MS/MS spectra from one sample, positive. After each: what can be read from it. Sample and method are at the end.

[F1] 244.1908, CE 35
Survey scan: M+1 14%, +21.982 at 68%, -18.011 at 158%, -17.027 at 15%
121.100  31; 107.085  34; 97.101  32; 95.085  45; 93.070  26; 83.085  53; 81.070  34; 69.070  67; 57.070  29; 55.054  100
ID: The ion is C13H26NO3+. Estimated probability 1.00. Eluted at 13.7 min.
Assigned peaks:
- 55.054: C4H7+ (loss of C9H19NO3)
- 57.070: C4H9+ (loss of C9H17NO3)
- 69.070: C5H9+ (loss of C8H17NO3)
- 81.070: C6H9+ (loss of C7H17NO3)
- 83.085: C6H11+ (loss of C7H15NO3)
- 93.070: C7H9+ (loss of C6H17NO3)
- 95.085: C7H11+ (loss of C6H15NO3)
- 97.101: C7H13+ (loss of C6H13NO3)
- 107.085: C8H11+ (loss of C5H15NO3)
- 121.100: C9H13+ (loss of C4H13NO3)

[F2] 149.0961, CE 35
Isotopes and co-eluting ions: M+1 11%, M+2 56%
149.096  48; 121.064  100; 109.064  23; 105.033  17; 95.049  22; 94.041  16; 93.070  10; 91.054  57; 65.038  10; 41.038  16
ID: The ion is C10H13O+. Estimated probability 1.00. Eluted at 13.6 min.
Assigned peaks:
- 41.038: C3H5+ (loss of C7H8O)
- 65.038: C5H5+ (loss of C5H8O)
- 91.054: C7H7+ (loss of C3H6O)
- 93.070: C7H9+ (loss of C3H4O)
- 94.041: C6H6O+•
- 95.049: C6H7O+ (loss of C4H6)
- 105.033: C7H5O+ (loss of C3H8)
- 109.064: C7H9O+ (loss of C3H4)
- 121.064: C8H9O+ (loss of C2H4)
- 149.096: precursor

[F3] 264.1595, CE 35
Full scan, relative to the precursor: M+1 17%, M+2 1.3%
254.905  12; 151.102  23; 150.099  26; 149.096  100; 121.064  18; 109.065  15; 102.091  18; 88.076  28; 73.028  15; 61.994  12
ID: Ion C15H22NO3+, likely [M+H]+ of C15H21NO3; structure open. Estimated probability 0.94. Eluted at 13.7 min.
Structure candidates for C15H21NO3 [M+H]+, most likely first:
- 2-(4-methoxyphenyl)-2-methyl-1-morpholin-4-ylpropan-1-one, COc1ccc(C(C)(C)C(=O)N2CCOCC2)cc1: 6%
- 1-(4-methoxyphenyl)-2-methyl-2-morpholin-4-ylpropan-1-one, COc1ccc(C(=O)C(C)(C)N2CCOCC2)cc1: 4%
- 2-(2-methoxyphenyl)-2-methyl-1-morpholin-4-ylpropan-1-one, COc1ccccc1C(C)(C)C(=O)N1CCOCC1: 3%
- not listed: 87%
Assigned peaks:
- 73.028: C3H5O2+ (loss of C12H17NO)
- 88.076: C4H10NO+ (loss of C11H12O2)
- 102.091: C5H12NO+ (loss of C10H10O2)
- 109.065: C7H9O+ (loss of C8H13NO2)
- 121.064: C8H9O+ (loss of C7H13NO2)
- 149.096: C10H13O+ (loss of C5H9NO2)

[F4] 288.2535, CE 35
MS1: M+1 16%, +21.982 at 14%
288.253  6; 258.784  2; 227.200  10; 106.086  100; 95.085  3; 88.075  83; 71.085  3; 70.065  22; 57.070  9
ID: [M+H]+ of Lauryl diethanolamide (C16H33NO3); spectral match. C(O)CN(CCO)C(=O)CCCCCCCCCCC Chain, branch and double-bond positions are not determined. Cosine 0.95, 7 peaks. Eluted at 13.7 min.
Assigned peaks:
- 57.070: C4H9+
- 70.065: C4H8N+
- 71.085: C5H11+
- 88.075: C4H10NO+
- 95.085: C7H11+ (loss of C9H23NO3)
- 106.086: C4H12NO2+ (loss of C12H22O)
- 227.200: C14H27O2+ (loss of C2H7NO)
- 288.253: precursor

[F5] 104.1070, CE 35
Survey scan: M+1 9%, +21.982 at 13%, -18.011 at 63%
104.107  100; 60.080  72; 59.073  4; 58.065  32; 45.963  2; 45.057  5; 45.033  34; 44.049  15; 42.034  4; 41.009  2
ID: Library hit: Choline; C5H14NO; [M]+; C[N+](C)(C)CCO. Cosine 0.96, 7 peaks. Eluted at 13.7 min.
Assigned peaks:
- 42.034: C2H4N+ (loss of C3H10O)
- 44.049: C2H6N+ (loss of C3H8O)
- 45.033: C2H5O+ (loss of C3H9N)
- 58.065: C3H8N+ dimethyliminium
- 60.080: C3H10N+ protonated trimethylamine
- 104.107: precursor

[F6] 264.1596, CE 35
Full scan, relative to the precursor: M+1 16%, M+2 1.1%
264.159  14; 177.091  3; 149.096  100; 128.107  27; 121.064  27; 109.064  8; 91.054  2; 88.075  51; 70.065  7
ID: The ion is C15H22NO3+. Likely class: Organooxygen compounds. Estimated probability 1.00. Eluted at 13.7 min.
Assigned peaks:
- 70.065: C4H8N+ (loss of C11H14O3)
- 88.075: C4H10NO+ (loss of C11H12O2)
- 109.064: C7H9O+ (loss of C8H13NO2)
- 121.064: C8H9O+ (loss of C7H13NO2)
- 128.107: C7H14NO+ (loss of C8H8O2)
- 149.096: C10H13O+ (loss of C5H9NO2)
- 264.159: precursor

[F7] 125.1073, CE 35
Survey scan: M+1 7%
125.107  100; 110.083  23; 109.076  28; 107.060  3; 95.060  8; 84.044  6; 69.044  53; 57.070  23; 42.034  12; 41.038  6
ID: The ion is C7H13N2+. Likely class: Azoles. Estimated probability 1.00. Eluted at 13.7 min.
Assigned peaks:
- 41.038: C3H5+ (loss of C4H8N2)
- 42.034: C2H4N+ (loss of C5H9N)
- 57.070: C4H9+ (loss of C3H4N2)
- 69.044: C3H5N2+ (loss of C4H8)
- 95.060: C5H7N2+ (loss of C2H6)
- 109.076: C6H9N2+ (loss of CH4)
- 125.107: precursor

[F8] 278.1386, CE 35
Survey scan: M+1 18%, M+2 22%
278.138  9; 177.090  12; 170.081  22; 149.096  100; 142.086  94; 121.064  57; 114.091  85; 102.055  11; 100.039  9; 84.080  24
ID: Ion C15H20NO4+, likely [M+H]+ of C15H19NO4; structure open. Estimated probability 0.97. Eluted at 13.7 min.
Assigned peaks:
- 84.080: C5H10N+ (loss of C10H10O4)
- 100.039: C4H6NO2+ (loss of C11H14O2)
- 102.055: C4H8NO2+ (loss of C11H12O2)
- 114.091: C6H12NO+ (loss of C9H8O3)
- 121.064: C8H9O+ (loss of C7H11NO3)
- 142.086: C7H12NO2+ (loss of C8H8O2)
- 149.096: C10H13O+ (loss of C5H7NO3)
- 170.081: C8H12NO3+ (loss of C7H8O)
- 177.090: C11H13O2+ (loss of C4H7NO2)
- 278.138: precursor

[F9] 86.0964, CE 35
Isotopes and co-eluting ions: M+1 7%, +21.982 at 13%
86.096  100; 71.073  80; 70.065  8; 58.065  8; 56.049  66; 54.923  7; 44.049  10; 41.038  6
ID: The ion is C5H12N+. Estimated probability 1.00. Eluted at 13.7 min.
Assigned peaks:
- 41.038: C3H5+ (loss of C2H7N)
- 44.049: C2H6N+ (loss of C3H6)
- 56.049: C3H6N+ (loss of C2H6)
- 58.065: C3H8N+ (loss of C2H4)
- 70.065: C4H8N+ (loss of CH4)
- 86.096: precursor

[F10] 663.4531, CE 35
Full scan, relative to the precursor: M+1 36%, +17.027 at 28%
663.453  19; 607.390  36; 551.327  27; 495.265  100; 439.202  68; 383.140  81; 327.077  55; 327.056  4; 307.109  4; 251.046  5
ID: Unassigned. Eluted at 13.6 min.

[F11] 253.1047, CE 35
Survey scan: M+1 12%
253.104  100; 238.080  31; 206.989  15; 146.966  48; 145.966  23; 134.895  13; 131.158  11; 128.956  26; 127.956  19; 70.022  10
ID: Unassigned. Eluted at 13.7 min.

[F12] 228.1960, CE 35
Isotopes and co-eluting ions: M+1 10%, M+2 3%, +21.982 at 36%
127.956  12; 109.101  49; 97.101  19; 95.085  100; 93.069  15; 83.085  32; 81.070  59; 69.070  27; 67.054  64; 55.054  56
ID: The ion is C13H26NO2+. Estimated probability 1.00. Eluted at 13.7 min.
Structure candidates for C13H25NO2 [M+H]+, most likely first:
- 13-aminotridec-8-enoic acid, NCCCCC=CCCCCCCC(=O)O: 17%
- 12-oxotridecanamide, CC(=O)CCCCCCCCCCC(N)=O: 17%
- not listed: 66%
Assigned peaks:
- 55.054: C4H7+ (loss of C9H19NO2)
- 67.054: C5H7+ (loss of C8H19NO2)
- 69.070: C5H9+ (loss of C8H17NO2)
- 81.070: C6H9+ (loss of C7H17NO2)
- 83.085: C6H11+ (loss of C7H15NO2)
- 93.069: C7H9+ (loss of C6H17NO2)
- 95.085: C7H11+ (loss of C6H15NO2)
- 97.101: C7H13+ (loss of C6H13NO2)
- 109.101: C8H13+ (loss of C5H13NO2)

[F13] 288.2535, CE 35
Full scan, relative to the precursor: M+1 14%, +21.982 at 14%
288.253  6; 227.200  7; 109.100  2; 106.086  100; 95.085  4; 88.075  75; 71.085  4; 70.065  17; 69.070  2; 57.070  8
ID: C16H33NO3, seen as [M+H]+. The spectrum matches Lauryl diethanolamide, CCCCCCCCCCCC(=O)N(CCO)CCO (MSI level 2). Chain isomers are possible. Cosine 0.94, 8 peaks. Eluted at 13.6 min.
Assigned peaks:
- 57.070: C4H9+
- 70.065: C4H8N+
- 71.085: C5H11+
- 88.075: C4H10NO+
- 95.085: C7H11+ (loss of C9H23NO3)
- 106.086: C4H12NO2+ (loss of C12H22O)
- 109.100: C8H13+ (loss of C8H21NO3)
- 227.200: C14H27O2+ (loss of C2H7NO)
- 288.253: precursor

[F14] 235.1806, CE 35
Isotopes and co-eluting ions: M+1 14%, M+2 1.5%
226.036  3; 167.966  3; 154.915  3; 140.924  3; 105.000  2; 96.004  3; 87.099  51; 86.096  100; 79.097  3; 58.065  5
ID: Ion C14H23N2O+, likely [M+H]+ of C14H22N2O; structure open. Estimated probability 0.99. Eluted at 13.6 min.
Assigned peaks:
- 58.065: C3H8N+ (loss of C11H15NO)
- 86.096: C5H12N+ (loss of C9H11NO)

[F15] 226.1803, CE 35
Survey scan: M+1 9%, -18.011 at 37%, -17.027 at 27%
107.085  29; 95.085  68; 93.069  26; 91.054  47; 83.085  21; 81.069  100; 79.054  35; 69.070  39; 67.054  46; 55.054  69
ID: The ion is C13H24NO2+. Estimated probability 1.00. Eluted at 13.7 min.
Assigned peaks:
- 55.054: C4H7+ (loss of C9H17NO2)
- 67.054: C5H7+ (loss of C8H17NO2)
- 69.070: C5H9+ (loss of C8H15NO2)
- 79.054: C6H7+ (loss of C7H17NO2)
- 81.069: C6H9+ (loss of C7H15NO2)
- 83.085: C6H11+ (loss of C7H13NO2)
- 91.054: C7H7+ (loss of C6H17NO2)
- 93.069: C7H9+ (loss of C6H15NO2)
- 95.085: C7H11+ (loss of C6H13NO2)
- 107.085: C8H11+ (loss of C5H13NO2)

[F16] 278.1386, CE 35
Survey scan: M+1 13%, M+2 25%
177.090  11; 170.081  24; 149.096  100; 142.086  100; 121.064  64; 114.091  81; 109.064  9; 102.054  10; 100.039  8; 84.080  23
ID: Ion C15H20NO4+, likely [M+H]+ of C15H19NO4; structure open. Estimated probability 0.97. Eluted at 13.6 min.
Assigned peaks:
- 84.080: C5H10N+ (loss of C10H10O4)
- 100.039: C4H6NO2+ (loss of C11H14O2)
- 102.054: C4H8NO2+ (loss of C11H12O2)
- 109.064: C7H9O+ (loss of C8H11NO3)
- 114.091: C6H12NO+ (loss of C9H8O3)
- 121.064: C8H9O+ (loss of C7H11NO3)
- 142.086: C7H12NO2+ (loss of C8H8O2)
- 149.096: C10H13O+ (loss of C5H7NO3)
- 170.081: C8H12NO3+ (loss of C7H8O)
- 177.090: C11H13O2+ (loss of C4H7NO2)

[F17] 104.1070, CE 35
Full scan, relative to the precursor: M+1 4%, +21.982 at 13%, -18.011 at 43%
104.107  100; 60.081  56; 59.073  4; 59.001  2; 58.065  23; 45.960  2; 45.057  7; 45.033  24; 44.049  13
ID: [M]+, C5H14NO, C[N+](C)(C)CCO, Choline [level 2]. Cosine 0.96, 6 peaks. Eluted at 13.6 min.
Assigned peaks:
- 44.049: C2H6N+ (loss of C3H8O)
- 45.033: C2H5O+ (loss of C3H9N)
- 58.065: C3H8N+ dimethyliminium
- 60.081: C3H10N+ protonated trimethylamine
- 104.107: precursor

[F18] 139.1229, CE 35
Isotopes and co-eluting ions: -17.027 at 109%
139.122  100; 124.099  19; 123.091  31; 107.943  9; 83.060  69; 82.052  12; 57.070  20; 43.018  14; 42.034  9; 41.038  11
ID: The ion is C8H15N2+. Estimated probability 0.99. Eluted at 13.6 min.
Assigned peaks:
- 41.038: C3H5+ (loss of C5H10N2)
- 42.034: C2H4N+ (loss of C6H11N)
- 57.070: C4H9+ (loss of C4H6N2)
- 83.060: C4H7N2+ (loss of C4H8)
- 123.091: C7H11N2+ (loss of CH4)
- 139.122: precursor

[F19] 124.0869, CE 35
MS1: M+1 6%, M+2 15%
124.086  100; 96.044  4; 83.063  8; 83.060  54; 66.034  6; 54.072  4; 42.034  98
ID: The ion is C6H10N3+. Estimated probability 0.98. Eluted at 13.7 min.
Assigned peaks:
- 42.034: C2H4N+ (loss of C4H6N2)
- 66.034: C4H4N+ (loss of C2H6N2)
- 83.060: C4H7N2+ (loss of C2H3N)
- 124.086: precursor

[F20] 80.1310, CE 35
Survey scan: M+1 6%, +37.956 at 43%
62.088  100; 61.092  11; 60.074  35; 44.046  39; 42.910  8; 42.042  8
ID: No confident match or formula. Eluted at 13.7 min.

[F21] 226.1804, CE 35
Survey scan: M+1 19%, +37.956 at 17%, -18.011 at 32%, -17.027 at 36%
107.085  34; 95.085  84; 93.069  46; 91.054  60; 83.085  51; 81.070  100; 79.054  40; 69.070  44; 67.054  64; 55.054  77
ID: The ion is C13H24NO2+. Estimated probability 1.00. Eluted at 13.6 min.
Assigned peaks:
- 55.054: C4H7+ (loss of C9H17NO2)
- 67.054: C5H7+ (loss of C8H17NO2)
- 69.070: C5H9+ (loss of C8H15NO2)
- 79.054: C6H7+ (loss of C7H17NO2)
- 81.070: C6H9+ (loss of C7H15NO2)
- 83.085: C6H11+ (loss of C7H13NO2)
- 91.054: C7H7+ (loss of C6H17NO2)
- 93.069: C7H9+ (loss of C6H15NO2)
- 95.085: C7H11+ (loss of C6H13NO2)
- 107.085: C8H11+ (loss of C5H13NO2)

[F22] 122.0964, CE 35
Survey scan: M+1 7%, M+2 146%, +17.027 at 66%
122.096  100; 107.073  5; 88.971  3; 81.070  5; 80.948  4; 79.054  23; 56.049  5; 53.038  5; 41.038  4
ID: Ion C8H12N+, likely [M+H]+ of C8H11N; structure open. Likely class: Pyridines and derivatives. Estimated probability 0.98. Eluted at 13.7 min.
Structure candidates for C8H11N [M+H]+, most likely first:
- 2,4,6-Trimethylpyridine, Cc1cc(C)nc(C)c1: 41%
- 2,3,6-trimethylpyridine, Cc1ccc(C)c(C)n1: 11%
- not listed: 48%
Assigned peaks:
- 41.038: C3H5+ (loss of C5H7N)
- 53.038: C4H5+ (loss of C4H7N)
- 56.049: C3H6N+ (loss of C5H6)
- 79.054: C6H7+ (loss of C2H5N)
- 81.070: C6H9+ (loss of C2H3N)
- 107.073: C7H9N+•
- 122.096: precursor

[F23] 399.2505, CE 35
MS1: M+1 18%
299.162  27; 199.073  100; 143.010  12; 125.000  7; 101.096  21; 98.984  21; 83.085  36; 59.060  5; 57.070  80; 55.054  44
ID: Tri(butoxyethyl)phosphate, CCCCOCCOP(=O)(OCCOCCCC)OCCOCCCC or a close isomer (C18H39O7P, [M+H]+). Likely class: Organic phosphoric acids and derivatives. Estimated probability 0.96. Eluted at 13.6 min.
Structure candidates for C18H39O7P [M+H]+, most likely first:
- Tri(butoxyethyl)phosphate, CCCCOCCOP(=O)(OCCOCCCC)OCCOCCCC: 48%
- not listed: 52%
Assigned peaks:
- 55.054: C4H7+
- 57.070: C4H9+
- 83.085: C6H11+
- 98.984: H4O4P+
- 101.096: C6H13O+
- 125.000: C2H6O4P+
- 143.010: C2H8O5P+
- 199.073: C6H16O5P+

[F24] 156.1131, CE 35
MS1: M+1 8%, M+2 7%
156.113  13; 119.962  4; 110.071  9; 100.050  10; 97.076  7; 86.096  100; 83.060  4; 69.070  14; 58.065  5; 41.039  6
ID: Ion C7H14N3O+, likely [M+H]+ of C7H13N3O; structure open. Estimated probability 0.96. Eluted at 13.7 min.
Structure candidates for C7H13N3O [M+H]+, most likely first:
- 2-amino-4-butan-2-yl-1,4-dihydroimidazol-5-one, CCC(C)C1N=C(N)NC1=O: 12%
- not listed: 88%
Assigned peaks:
- 41.039: C3H5+ (loss of C4H9N3O)
- 58.065: C3H8N+ (loss of C4H6N2O)
- 69.070: C5H9+ (loss of C2H5N3O)
- 83.060: C4H7N2+ (loss of C3H7NO)
- 86.096: C5H12N+ (loss of C2H2N2O)
- 97.076: C5H9N2+ (loss of C2H5NO)
- 100.050: C3H6N3O+ (loss of C4H8)
- 110.071: C5H8N3+ (loss of C2H6O)
- 156.113: precursor

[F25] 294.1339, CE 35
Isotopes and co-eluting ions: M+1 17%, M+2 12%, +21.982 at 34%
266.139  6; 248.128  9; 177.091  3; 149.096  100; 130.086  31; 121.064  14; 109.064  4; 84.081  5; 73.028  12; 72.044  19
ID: Ion C15H20NO5+, likely [M+H]+ of C15H19NO5; structure open. Estimated probability 0.97. Eluted at 13.7 min.
Assigned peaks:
- 72.044: C3H6NO+
- 73.028: C3H5O2+
- 84.081: C5H10N+
- 121.064: C8H9O+ (loss of C7H11NO4)
- 130.086: C6H12NO2+ (loss of C9H8O3)
- 149.096: C10H13O+ (loss of C5H7NO4)
- 248.128: C14H18NO3+ (loss of CH2O2)

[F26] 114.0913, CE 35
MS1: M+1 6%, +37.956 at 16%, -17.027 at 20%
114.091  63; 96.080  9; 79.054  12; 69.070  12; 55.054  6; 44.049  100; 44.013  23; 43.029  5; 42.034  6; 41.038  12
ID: The ion is C6H12NO+. Estimated probability 1.00. Eluted at 13.6 min.
Assigned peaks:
- 41.038: C3H5+ (loss of C3H7NO)
- 42.034: C2H4N+ (loss of C4H8O)
- 44.013: CH2NO+ (loss of C5H10)
- 44.049: C2H6N+ (loss of C4H6O)
- 55.054: C4H7+ (loss of C2H5NO)
- 69.070: C5H9+ (loss of CH3NO)
- 79.054: C6H7+ (loss of H2O + NH3)
- 96.080: C6H10N+ (loss of H2O)
- 114.091: precursor

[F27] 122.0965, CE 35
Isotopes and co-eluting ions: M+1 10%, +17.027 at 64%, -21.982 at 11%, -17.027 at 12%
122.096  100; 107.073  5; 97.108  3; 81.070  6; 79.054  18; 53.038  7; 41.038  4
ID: The ion is C8H12N+. Estimated probability 1.00. Eluted at 13.6 min.
Assigned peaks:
- 41.038: C3H5+ (loss of C5H7N)
- 53.038: C4H5+ (loss of C4H7N)
- 79.054: C6H7+ (loss of C2H5N)
- 81.070: C6H9+ (loss of C2H3N)
- 107.073: C7H9N+•
- 122.096: precursor

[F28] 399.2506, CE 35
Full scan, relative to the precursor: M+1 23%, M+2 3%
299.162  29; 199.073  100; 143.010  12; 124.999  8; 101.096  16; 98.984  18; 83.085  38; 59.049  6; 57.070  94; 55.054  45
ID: Tri(butoxyethyl)phosphate, CCCCOCCOP(=O)(OCCOCCCC)OCCOCCCC or a close isomer (C18H39O7P, [M+H]+). Likely class: Organic phosphoric acids and derivatives. Estimated probability 0.96. Eluted at 13.7 min.
Structure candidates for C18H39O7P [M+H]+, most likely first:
- Tri(butoxyethyl)phosphate, CCCCOCCOP(=O)(OCCOCCCC)OCCOCCCC: 48%
- not listed: 52%
Assigned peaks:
- 55.054: C4H7+
- 57.070: C4H9+
- 59.049: C3H7O+
- 83.085: C6H11+
- 98.984: H4O4P+
- 101.096: C6H13O+
- 124.999: C2H6O4P+
- 143.010: C2H8O5P+
- 199.073: C6H16O5P+

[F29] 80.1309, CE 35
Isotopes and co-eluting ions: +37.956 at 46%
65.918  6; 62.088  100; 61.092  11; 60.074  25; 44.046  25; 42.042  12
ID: Unknown. Eluted at 13.6 min.

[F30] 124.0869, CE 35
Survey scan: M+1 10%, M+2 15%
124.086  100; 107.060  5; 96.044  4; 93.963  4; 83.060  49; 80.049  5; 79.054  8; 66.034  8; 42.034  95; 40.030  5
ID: The ion is C6H10N3+. Estimated probability 1.00. Eluted at 13.6 min.
Assigned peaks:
- 42.034: C2H4N+ (loss of C4H6N2)
- 66.034: C4H4N+ (loss of C2H6N2)
- 80.049: C5H6N+ (loss of CH4N2)
- 83.060: C4H7N2+ (loss of C2H3N)
- 107.060: C6H7N2+ (loss of NH3)
- 124.086: precursor

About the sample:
Source: Homo sapiens
Acquired on: Thermo Orbitrap Fusion Lumos Tribrid
Sample metadata: treatment: CD19 CAR T cell therapy; method: HILIC positive; time: day 28 after CAR T infusion; material: bone marrow serum; clinical group: leukemia, short-term responder to CD19 CAR T therapy; outcome: Short term responders
Data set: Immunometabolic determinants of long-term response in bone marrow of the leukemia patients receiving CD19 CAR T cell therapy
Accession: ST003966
